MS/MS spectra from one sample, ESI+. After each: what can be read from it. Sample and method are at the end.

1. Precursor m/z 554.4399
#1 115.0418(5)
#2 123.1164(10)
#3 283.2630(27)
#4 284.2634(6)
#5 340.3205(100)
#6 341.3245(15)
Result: Composition C32H60NO6+; not identified further. Likely class: Fatty Acyls. Estimated probability 0.96. Eluted at 516 s.
Peak assignments: 340.3205 C21H42NO2+; 283.2630 C18H35O2+; 123.1164 C9H15+

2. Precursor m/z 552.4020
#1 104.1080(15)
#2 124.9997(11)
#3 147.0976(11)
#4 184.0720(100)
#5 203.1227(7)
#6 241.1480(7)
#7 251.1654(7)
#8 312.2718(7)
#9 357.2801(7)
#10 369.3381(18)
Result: Fragments are those of a lysophosphatidylcholine. Mass fits LPC 20:0, C28H58NO7P, as [M+H]+. Eluted at 489 s.
Peak assignments: 369.3381 C26H43N+•; 124.9997 C2H6O4P+

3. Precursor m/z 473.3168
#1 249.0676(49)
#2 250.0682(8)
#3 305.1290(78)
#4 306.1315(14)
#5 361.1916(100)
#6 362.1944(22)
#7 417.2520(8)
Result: C29H46O3P+; most likely C29H45O3P as [M+H]+. No structure assigned. Likely class: Benzene and substituted derivatives. Estimated probability 0.94. Eluted at 587 s.
Ranked candidates for C29H45O3P [M+H]+: CC(C)(C)c1ccc(OP(C)(=O)Oc2ccc(C(C)(C)C)cc2C(C)(C)C)c(C(C)(C)C)c1, p=0.25; bis(2,4-ditert-butylphenyl) methyl phosphite, COP(Oc1ccc(C(C)(C)C)cc1C(C)(C)C)Oc1ccc(C(C)(C)C)cc1C(C)(C)C, p=0.14; Cc1cc(C(C)(C)C)c(OP(O)Oc2ccc(C(C)(C)C)cc2C(C)(C)C)c(C(C)(C)C)c1, p=0.11; something else, p=0.50
Peak assignments: 417.2520 C25H38O3P+; 361.1916 C21H30O3P+; 305.1290 C17H22O3P+; 249.0676 C13H14O3P+

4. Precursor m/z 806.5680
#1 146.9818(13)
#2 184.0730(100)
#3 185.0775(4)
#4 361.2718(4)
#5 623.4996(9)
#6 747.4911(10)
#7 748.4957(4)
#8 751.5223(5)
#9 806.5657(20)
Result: C46H81NO8P+; most likely C46H80NO8P as [M+H]+. No structure assigned. Likely class: Glycerophospholipids. Estimated probability 0.93. Eluted at 508 s.
Peak assignments: 806.5657 precursor; 751.5223 C43H76O8P+; 747.4911 C43H72O8P+; 361.2718 C23H37O3+

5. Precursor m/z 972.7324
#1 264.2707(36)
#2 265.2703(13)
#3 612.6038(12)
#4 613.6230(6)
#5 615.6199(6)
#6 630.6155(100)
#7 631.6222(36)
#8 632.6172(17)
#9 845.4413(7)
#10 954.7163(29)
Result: C54H102NO13+; most likely C54H101NO13 as [M+H]+. No structure assigned. Likely class: Sphingolipids. Estimated probability 0.94. Eluted at 591 s.
Peak assignments: 954.7163 C54H100NO12+; 630.6155 C42H80NO2+; 613.6230 C43H81O+

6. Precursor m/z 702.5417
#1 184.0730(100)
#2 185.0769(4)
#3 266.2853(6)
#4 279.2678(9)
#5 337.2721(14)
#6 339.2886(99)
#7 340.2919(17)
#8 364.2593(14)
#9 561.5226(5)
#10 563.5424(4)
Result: Composition C39H77NO7P+; not identified further. Likely class: Glycerophospholipids. Estimated probability 1.00. Eluted at 545 s.
Peak assignments: 561.5226 C37H69O3+; 364.2593 C18H39NO4P+; 339.2886 C21H39O3+; 337.2721 C21H37O3+; 279.2678 C19H35O+

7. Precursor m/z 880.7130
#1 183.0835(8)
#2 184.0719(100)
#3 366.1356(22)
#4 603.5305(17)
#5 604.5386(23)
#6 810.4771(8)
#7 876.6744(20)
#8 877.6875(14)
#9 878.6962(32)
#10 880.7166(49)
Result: ether phosphatidylcholine; PC O-44:4; C52H98NO7P; [M+H]+. Only the total of carbons and double bonds is known. Eluted at 490 s.
Peak assignments: 880.7166 precursor; 604.5386 C35H75NO4P+; 603.5305 C39H71O4+

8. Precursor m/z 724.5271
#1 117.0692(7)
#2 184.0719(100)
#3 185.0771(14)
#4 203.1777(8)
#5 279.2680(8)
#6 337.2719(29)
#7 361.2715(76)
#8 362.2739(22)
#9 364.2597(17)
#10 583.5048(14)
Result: Composition C41H75NO7P+; not identified further. Estimated probability 0.99. Eluted at 483 s.
Peak assignments: 583.5048 C39H67O3+; 364.2597 C18H39NO4P+; 361.2715 C23H37O3+; 337.2719 C21H37O3+; 279.2680 C19H35O+; 203.1777 C15H23+; 117.0692 C9H9+

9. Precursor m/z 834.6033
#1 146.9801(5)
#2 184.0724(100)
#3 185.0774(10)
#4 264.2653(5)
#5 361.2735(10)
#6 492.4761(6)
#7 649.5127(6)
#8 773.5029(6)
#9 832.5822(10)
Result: Lipid PC 40:6 (C48H84NO8P, [M+H]+); chains and positions are not fixed. Estimated probability 0.92. Eluted at 595 s.
Peak assignments: 649.5127 C36H74O7P+; 492.4761 C32H62NO2+; 361.2735 C23H37O3+

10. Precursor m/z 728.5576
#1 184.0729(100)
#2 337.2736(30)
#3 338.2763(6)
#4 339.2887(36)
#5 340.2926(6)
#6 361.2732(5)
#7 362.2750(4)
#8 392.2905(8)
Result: Composition C41H79NO7P+; not identified further. Likely class: Glycerophospholipids. Estimated probability 1.00. Eluted at 491 s.
Peak assignments: 392.2905 C20H43NO4P+; 361.2732 C23H37O3+; 339.2887 C21H39O3+; 337.2736 C21H37O3+

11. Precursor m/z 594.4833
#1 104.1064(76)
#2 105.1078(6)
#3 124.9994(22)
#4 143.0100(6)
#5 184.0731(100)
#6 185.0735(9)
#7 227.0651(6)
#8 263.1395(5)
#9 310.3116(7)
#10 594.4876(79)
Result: C32H69NO6P+; most likely C32H68NO6P as [M+H]+. No structure assigned. Likely class: Glycerophospholipids. Estimated probability 0.93. Eluted at 535 s.
Peak assignments: 594.4876 precursor; 263.1395 C12H24O4P+; 143.0100 C2H8O5P+; 124.9994 C2H6O4P+; 104.1064 C5H14NO+

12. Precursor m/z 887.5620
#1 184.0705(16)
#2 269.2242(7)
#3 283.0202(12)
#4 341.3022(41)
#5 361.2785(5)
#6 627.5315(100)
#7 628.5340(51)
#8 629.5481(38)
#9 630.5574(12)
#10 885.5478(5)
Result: C47H84O13P+; most likely C47H83O13P as [M+H]+. No structure assigned. Likely class: Glycerophospholipids. Estimated probability 0.95. Eluted at 486 s.
Peak assignments: 630.5574 C41H74O4+•; 629.5481 C41H73O4+; 627.5315 C41H71O4+; 341.3022 C21H41O3+; 283.0202 C8H12O9P+; 269.2242 C20H29+

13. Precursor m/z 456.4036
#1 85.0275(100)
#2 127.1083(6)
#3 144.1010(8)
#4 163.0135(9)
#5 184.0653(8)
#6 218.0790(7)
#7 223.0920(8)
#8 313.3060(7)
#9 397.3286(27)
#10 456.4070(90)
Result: acylcarnitine; CAR 20:0; C27H53NO4; [M+H]+. Eluted at 555 s.
Peak assignments: 456.4070 precursor; 397.3286 C24H45O4+; 144.1010 C7H14NO2+; 85.0275 C4H5O2+

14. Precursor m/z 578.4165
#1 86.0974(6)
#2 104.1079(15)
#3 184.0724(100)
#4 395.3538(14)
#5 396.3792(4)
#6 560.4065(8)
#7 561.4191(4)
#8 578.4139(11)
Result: LPC 22:1, C30H60NO7P, [M+H]+; lysophosphatidylcholine by its class-specific fragments. The chain is known only by its carbons and double bonds. Eluted at 498 s.
Peak assignments: 578.4139 precursor; 560.4065 C30H59NO6P+; 395.3538 C28H45N+•

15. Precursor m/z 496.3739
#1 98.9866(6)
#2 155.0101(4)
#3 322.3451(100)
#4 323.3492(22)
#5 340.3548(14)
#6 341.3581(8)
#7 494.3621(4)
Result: C25H55NO6P+; most likely C25H54NO6P as [M+H]+. No structure assigned. Likely class: Glycerophospholipids. Estimated probability 0.95. Eluted at 502 s.
Peak assignments: 340.3548 C22H46NO+; 322.3451 C22H44N+; 155.0101 C3H8O5P+

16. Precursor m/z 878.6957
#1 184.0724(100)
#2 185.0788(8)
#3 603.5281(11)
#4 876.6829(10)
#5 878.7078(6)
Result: [M+H]+ of PC O-44:5, C52H96NO7P (rule-based lipid annotation). Eluted at 499 s.

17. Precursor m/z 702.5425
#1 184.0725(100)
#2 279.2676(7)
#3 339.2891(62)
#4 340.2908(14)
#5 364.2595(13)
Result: Composition C39H77NO7P+; not identified further. Likely class: Glycerophospholipids. Estimated probability 1.00. Eluted at 513 s.
Peak assignments: 364.2595 C18H39NO4P+; 339.2891 C21H39O3+; 279.2676 C19H35O+

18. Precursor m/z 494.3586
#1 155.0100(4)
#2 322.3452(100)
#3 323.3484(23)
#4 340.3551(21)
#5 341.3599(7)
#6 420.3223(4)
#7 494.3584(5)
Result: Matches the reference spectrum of LPE O-20:1: C25H52NO6P, ion [M+H]+. The chain is known only by its carbons and double bonds. Belongs to ether lysophosphatidylethanolamine. Eluted at 504 s.
Peak assignments: 494.3584 precursor; 420.3223 C22H47NO4P+; 340.3551 C22H46NO+; 322.3452 C22H44N+; 155.0100 C3H8O5P+

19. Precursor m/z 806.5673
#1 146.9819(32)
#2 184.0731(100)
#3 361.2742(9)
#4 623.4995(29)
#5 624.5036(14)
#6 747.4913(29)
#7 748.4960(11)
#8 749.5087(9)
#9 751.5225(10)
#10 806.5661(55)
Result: C46H81NO8P+; most likely C46H80NO8P as [M+H]+. No structure assigned. Estimated probability 0.92. Eluted at 545 s.
Peak assignments: 806.5661 precursor; 751.5225 C43H76O8P+; 749.5087 C43H74O8P+; 747.4913 C43H72O8P+; 361.2742 C23H37O3+

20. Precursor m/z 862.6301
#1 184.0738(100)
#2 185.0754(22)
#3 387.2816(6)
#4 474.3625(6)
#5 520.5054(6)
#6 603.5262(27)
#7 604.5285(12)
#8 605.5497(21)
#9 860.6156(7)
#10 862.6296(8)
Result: Level 3: PC 42:6 | C50H88NO8P | [M+H]+. Eluted at 530 s.
Peak assignments: 862.6296 precursor; 605.5497 C39H73O4+; 520.5054 C34H66NO2+

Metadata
Organism: Homo sapiens
MS platform: maXis
Run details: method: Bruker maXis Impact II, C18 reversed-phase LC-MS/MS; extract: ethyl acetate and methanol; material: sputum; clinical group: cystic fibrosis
Study: Longitudinal CF Sputum Samples
